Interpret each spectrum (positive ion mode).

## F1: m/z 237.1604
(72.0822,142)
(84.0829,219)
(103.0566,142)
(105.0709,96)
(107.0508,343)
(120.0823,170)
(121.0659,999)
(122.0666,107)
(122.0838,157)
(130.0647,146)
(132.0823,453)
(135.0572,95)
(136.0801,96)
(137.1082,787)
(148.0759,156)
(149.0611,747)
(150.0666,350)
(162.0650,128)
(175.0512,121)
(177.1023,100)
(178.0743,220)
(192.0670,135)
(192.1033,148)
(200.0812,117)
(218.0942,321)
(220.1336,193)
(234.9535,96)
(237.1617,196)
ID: Best ion formula, uncertain: C13H21N2O2+. (p = 0.56). RT 184 s.

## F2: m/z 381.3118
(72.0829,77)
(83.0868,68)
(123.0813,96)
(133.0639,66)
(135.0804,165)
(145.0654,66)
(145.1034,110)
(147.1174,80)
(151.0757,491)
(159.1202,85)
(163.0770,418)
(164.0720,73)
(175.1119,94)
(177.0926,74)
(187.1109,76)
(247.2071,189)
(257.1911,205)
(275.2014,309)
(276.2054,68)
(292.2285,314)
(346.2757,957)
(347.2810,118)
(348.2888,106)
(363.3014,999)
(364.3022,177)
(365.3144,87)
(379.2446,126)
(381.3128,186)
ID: Best ion formula, uncertain: C22H41N2O3+. (p = 0.55). RT 329 s.

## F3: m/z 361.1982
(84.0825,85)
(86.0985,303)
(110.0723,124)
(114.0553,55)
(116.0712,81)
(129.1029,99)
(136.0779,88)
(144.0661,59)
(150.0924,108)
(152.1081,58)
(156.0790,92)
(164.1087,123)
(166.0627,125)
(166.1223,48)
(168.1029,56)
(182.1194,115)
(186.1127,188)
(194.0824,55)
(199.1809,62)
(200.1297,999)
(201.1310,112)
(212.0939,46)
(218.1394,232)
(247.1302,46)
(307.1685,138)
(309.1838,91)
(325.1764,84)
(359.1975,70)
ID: Composition C16H29N2O7+; not identified further. (p = 0.93). RT 192 s.

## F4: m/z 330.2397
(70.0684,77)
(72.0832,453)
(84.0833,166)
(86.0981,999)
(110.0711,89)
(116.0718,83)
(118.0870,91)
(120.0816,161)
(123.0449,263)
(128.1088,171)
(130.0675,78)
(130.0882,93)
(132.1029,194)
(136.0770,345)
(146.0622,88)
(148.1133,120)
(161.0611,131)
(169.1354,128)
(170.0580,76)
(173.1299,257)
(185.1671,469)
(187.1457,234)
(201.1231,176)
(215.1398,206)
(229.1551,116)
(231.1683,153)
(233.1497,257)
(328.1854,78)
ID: Main product ions: 233.1497 C10H21N2O4+, 185.1671 C10H21N2O+, 173.1299 C8H17N2O2+, 136.0770 C8H10NO+, 123.0449 C7H7O2+, 86.0981 C5H12N+. C16H32N3O4+; most likely C16H31N3O4 as [M+H]+. No structure assigned. (p = 0.94). RT 208 s.

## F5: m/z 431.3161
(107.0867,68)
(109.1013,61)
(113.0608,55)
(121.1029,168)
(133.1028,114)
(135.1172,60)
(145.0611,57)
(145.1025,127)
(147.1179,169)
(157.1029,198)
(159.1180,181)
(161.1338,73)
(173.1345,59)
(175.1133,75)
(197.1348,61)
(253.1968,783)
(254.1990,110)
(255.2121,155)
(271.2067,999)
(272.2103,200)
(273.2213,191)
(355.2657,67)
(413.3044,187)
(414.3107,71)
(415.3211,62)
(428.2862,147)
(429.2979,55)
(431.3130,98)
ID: Peaks explained: 413.3044 C27H41O3+, 273.2213 C19H29O+, 271.2067 C19H27O+, 253.1968 C19H25+, 159.1180 C12H15+, 157.1029 C12H13+. C27H43O4+; most likely C27H42O4 as [M+H]+. No structure assigned. Likely class: Steroids and steroid derivatives. (p = 0.96). RT 423 s.

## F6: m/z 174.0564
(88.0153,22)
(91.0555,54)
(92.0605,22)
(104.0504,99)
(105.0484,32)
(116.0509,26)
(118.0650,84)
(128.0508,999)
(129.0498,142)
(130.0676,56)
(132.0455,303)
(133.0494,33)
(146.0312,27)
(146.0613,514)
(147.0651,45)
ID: Fragment formulas: 146.0613 C9H8NO+, 132.0455 C8H6NO+, 130.0676 C9H8N+, 128.0508 C9H6N+, 118.0650 C8H8N+, 104.0504 C7H6N+. Composition C10H8NO2+; not identified further. Likely class: Indoles and derivatives. (p = 1.00). RT 212 s.
Ranked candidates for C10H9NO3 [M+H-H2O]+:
- (2-oxo-2,3-dihydro-1H-indol-3-yl)acetic acid, O=C(O)CC1C(O)=Nc2ccccc21: 30%
- other: 70%

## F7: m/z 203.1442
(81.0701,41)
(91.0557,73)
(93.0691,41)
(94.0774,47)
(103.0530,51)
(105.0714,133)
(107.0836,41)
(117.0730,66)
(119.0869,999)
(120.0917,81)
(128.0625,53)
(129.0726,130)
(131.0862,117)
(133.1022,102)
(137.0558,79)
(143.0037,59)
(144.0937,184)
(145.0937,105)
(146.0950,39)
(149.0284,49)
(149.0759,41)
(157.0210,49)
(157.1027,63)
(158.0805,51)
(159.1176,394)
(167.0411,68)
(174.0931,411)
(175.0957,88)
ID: Composition C14H19O+; not identified further. (p = 1.00). RT 233 s.

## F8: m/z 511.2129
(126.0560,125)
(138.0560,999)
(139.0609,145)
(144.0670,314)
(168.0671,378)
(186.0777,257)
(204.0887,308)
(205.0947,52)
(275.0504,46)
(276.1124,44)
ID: Composition C20H35N2O13+; not identified further. Likely class: Organooxygen compounds. (p = 1.00). RT 101 s.

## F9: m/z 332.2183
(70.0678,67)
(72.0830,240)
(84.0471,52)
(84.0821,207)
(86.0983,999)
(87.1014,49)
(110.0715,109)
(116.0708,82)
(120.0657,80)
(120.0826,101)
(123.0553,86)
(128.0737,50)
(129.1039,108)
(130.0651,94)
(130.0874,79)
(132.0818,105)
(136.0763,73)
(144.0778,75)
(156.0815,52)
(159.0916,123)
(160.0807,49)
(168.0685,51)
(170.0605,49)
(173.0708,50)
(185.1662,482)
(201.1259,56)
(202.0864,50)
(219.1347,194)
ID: C15H30N3O5+; most likely C15H29N3O5 as [M+H]+. No structure assigned. (p = 0.94). RT 183 s.

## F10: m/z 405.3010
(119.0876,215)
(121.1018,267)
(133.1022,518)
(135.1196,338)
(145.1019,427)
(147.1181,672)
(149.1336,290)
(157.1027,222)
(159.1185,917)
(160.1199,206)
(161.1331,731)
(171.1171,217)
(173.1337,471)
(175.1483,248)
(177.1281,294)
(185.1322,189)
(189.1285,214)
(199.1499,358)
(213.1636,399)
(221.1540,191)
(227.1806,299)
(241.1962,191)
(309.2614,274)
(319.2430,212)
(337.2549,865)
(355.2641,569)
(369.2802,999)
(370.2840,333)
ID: Composition C25H41O4+; not identified further. Likely class: Steroids and steroid derivatives. (p = 1.00). RT 362 s.

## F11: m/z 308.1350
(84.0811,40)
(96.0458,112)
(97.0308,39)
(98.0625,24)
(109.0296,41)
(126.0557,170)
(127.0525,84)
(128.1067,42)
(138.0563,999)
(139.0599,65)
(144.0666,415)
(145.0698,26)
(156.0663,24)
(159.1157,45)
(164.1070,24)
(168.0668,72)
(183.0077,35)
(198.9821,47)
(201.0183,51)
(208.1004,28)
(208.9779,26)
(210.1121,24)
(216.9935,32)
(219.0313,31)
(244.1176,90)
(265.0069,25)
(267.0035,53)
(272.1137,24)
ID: C12H22NO8+; most likely C12H21NO8 as [M+H]+. No structure assigned. Likely class: Organooxygen compounds. (p = 0.96). RT 42 s.

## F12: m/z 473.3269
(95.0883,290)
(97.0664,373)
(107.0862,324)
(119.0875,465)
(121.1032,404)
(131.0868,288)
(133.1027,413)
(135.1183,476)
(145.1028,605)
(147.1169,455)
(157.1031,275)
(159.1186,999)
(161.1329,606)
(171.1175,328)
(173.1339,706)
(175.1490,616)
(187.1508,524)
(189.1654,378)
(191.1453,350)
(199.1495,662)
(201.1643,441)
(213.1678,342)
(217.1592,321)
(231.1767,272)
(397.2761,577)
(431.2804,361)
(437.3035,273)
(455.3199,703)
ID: Assigned ions: 455.3199 C29H43O4+, 173.1339 C13H17+, 159.1186 C12H15+. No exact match. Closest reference: Lithocholic acid, CC(CCC(=O)O)C1CCC2C3CCC4CC(O)CCC4(C)C3CCC12C ([M+H-2H2O]+ 341.2839), shifted by +132.0423 (+C5H8O4). (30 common, 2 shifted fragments) Ion formula C29H45O5+. Treat the relationship as a lead only. RT 327 s.

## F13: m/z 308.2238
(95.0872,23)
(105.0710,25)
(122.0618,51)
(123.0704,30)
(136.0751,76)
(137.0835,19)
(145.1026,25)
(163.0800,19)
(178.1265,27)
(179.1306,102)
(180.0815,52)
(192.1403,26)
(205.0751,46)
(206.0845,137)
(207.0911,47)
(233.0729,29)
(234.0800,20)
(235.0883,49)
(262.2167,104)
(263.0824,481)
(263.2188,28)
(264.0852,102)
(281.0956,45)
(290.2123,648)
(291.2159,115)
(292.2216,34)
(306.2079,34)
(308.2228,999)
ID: C18H30NO3+; most likely C18H29NO3 as [M+H]+. No structure assigned. (p = 0.97). RT 279 s.
Ranked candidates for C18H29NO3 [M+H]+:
- CCCCCc1nc(CCCCCCCC(=O)O)ccc1O (in silico): 7%
- 1-hydroxy-12-(5-hydroxy-6-methylpyridin-2-yl)dodecan-6-one, Cc1nc(CCCCCCC(=O)CCCCCO)ccc1O: 4%
- other: 89%

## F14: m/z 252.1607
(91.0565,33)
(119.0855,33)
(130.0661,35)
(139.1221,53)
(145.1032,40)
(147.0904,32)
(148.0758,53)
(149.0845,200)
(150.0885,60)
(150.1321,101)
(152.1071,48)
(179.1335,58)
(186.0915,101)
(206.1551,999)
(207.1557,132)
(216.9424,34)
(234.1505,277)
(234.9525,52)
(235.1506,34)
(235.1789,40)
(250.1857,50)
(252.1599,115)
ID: Fragments: 234.1505 C14H20NO2+, 206.1551 C13H20NO+, 186.0915 C12H12NO+. C14H22NO3+; most likely C14H21NO3 as [M+H]+. No structure assigned. (p = 0.94). RT 236 s.

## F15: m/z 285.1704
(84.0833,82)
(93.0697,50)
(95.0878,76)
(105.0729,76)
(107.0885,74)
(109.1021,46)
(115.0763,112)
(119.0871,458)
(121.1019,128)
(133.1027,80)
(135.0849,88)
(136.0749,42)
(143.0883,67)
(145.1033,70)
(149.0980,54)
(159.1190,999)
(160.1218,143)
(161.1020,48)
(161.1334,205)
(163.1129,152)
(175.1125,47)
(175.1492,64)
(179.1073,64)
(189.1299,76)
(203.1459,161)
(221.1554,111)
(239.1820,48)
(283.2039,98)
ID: Fragment formulas: 203.1459 C14H19O+, 163.1129 C11H15O+, 161.1334 C12H17+, 159.1190 C12H15+, 121.1019 C9H13+, 119.0871 C9H11+. Composition C15H25O5+; not identified further. (p = 1.00). RT 233 s.

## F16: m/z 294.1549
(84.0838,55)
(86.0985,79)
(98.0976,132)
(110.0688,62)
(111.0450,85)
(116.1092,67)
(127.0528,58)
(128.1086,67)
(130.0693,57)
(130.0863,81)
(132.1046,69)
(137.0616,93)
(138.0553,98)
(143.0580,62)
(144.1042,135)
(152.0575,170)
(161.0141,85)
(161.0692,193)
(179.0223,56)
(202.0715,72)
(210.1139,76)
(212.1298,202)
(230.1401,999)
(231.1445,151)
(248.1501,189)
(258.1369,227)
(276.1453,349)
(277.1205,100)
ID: Main product ions: 276.1453 C12H22NO6+, 258.1369 C12H20NO5+, 230.1401 C11H20NO4+. C12H24NO7+; most likely C12H23NO7 as [M+H]+. No structure assigned. Likely class: Carboxylic acids and derivatives. (p = 0.97). RT 41 s.

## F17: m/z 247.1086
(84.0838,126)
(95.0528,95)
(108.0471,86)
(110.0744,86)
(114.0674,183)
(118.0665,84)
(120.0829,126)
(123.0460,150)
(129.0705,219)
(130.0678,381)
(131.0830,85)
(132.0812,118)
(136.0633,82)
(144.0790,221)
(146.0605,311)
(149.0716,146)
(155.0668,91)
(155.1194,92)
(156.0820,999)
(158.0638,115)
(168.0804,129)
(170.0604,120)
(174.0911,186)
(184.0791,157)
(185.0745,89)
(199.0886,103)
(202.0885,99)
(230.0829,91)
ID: Best ion formula, uncertain: C13H15N2O3+. (p = 0.84). RT 192 s.
Ranked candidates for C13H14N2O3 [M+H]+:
- Hyrtioreticulin C, CC1NC(C(=O)O)Cc2c[nH]c3ccc(O)c1c23: 8%
- NC1CCc2cccc3c2N(C1=O)C(C(=O)O)C3: 4%
- other: 88%

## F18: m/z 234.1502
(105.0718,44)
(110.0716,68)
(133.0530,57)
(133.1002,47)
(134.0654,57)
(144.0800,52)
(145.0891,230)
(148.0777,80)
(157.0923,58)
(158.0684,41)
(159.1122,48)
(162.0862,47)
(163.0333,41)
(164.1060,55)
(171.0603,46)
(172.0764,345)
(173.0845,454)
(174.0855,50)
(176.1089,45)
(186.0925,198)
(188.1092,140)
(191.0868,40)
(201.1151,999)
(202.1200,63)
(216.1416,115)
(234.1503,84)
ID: Composition C14H20NO2+; not identified further. Likely class: Indoles and derivatives. (p = 1.00). RT 249 s.

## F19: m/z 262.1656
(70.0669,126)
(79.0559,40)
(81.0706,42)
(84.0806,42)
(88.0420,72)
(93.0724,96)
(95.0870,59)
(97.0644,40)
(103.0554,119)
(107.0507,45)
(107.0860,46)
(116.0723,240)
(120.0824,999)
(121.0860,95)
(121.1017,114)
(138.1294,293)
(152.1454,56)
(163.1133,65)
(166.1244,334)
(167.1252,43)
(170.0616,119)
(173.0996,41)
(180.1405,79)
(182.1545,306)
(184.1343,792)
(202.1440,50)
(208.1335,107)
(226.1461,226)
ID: C12H24NO5+; most likely C12H23NO5 as [M+H]+. No structure assigned. (p = 0.90). RT 201 s.

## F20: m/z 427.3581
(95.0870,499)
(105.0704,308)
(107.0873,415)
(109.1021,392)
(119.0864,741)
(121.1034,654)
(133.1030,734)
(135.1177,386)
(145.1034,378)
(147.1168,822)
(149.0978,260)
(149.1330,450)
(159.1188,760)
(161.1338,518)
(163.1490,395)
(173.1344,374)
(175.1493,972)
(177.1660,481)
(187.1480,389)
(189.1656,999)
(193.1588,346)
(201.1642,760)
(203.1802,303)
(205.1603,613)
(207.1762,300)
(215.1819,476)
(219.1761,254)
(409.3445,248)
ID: Composition C29H47O2+; not identified further. (p = 1.00). RT 415 s.

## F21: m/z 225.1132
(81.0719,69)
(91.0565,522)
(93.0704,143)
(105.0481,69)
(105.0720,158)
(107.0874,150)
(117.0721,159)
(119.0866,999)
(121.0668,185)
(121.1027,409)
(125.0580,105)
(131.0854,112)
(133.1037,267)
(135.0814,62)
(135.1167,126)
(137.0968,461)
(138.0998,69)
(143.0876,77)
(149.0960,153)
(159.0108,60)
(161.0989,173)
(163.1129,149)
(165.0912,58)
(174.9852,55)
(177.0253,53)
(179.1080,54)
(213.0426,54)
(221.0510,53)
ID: Composition C12H17O4+; not identified further. (p = 1.00). RT 223 s.

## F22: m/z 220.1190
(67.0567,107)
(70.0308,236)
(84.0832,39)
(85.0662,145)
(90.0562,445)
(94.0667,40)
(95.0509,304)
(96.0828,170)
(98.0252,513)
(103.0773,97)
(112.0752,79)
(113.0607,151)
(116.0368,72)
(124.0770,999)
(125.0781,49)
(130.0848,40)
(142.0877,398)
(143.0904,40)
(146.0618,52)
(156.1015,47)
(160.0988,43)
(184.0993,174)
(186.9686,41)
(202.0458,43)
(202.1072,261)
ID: [M+H]+ of C9H17NO5. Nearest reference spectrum pantothenic acid, CC(C)(CO)C(O)C(=O)NCCC(=O)O; the fit is partial, so an isomer is as likely. RT 165 s.

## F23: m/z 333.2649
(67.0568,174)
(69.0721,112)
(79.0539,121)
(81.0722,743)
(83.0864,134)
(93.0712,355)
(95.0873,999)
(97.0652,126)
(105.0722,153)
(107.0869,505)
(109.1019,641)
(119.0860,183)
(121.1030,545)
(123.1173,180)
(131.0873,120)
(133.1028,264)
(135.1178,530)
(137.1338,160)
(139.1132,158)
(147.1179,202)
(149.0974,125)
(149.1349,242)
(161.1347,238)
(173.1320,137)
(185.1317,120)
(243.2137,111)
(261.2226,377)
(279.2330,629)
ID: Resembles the [M+H]+ spectrum of 13,14-dihydro Prostaglandin F1-alpha (CCCCCC(O)CCC1C(O)CC(O)C1CCCCCCC(=O)O, m/z 359.2792); the precursor differs by -C2H2. 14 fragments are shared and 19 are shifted. Likely C18H36O5, observed as [M+H]+. The formula is firmer than the structure. RT 304 s.

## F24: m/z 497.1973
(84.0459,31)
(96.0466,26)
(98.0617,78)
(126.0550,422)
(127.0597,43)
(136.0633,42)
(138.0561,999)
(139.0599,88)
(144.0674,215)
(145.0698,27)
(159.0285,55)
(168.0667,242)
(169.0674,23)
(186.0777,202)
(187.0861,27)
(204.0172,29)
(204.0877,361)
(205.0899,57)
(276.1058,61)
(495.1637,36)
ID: (NAG)(NAM)-None, C19H32N2O13, [M+H]+, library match (level 2). SMILES CC(=O)NC1C(OC2C(CO)OC(O)C(NC(C)=O)C2OC(C)C(=O)O)OC(CO)C(O)C1O. RT 59 s.

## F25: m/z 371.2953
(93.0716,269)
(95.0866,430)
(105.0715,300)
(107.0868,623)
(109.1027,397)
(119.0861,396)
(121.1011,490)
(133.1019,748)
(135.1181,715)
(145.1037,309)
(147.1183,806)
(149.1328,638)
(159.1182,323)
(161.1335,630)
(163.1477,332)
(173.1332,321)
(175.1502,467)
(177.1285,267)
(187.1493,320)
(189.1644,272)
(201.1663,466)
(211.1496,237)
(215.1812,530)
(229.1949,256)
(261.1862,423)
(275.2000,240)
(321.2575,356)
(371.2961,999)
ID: Peaks explained: 147.1183 C11H15+, 133.1019 C10H13+. Composition C25H39O2+; not identified further. Likely class: Steroids and steroid derivatives. (p = 1.00). RT 436 s.

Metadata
Organism or sample type: Mus musculus
Acquired on: maXis
Preparation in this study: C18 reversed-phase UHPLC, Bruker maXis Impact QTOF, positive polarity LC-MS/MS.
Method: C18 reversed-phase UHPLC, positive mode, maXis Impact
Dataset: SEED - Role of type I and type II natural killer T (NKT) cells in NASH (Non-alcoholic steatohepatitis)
